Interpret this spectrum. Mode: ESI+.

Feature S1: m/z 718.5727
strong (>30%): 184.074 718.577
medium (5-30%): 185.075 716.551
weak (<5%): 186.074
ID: C40H81NO7P+; most likely C40H80NO7P as [M+H]+. No structure assigned. Class: Glycerophospholipids. Estimated probability 0.95. tR 10.0 min.

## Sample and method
Organism or sample type: Homo sapiens
Acquired on: maXis
Material: lung tissue
Clinical group: cystic fibrosis
Extract: ethyl acetate:methanol:water 2:2:1
Dataset: Cystic Fibrosis Human lung tissue
Keywords: cystic fibrosis, human tissue, lung
MassIVE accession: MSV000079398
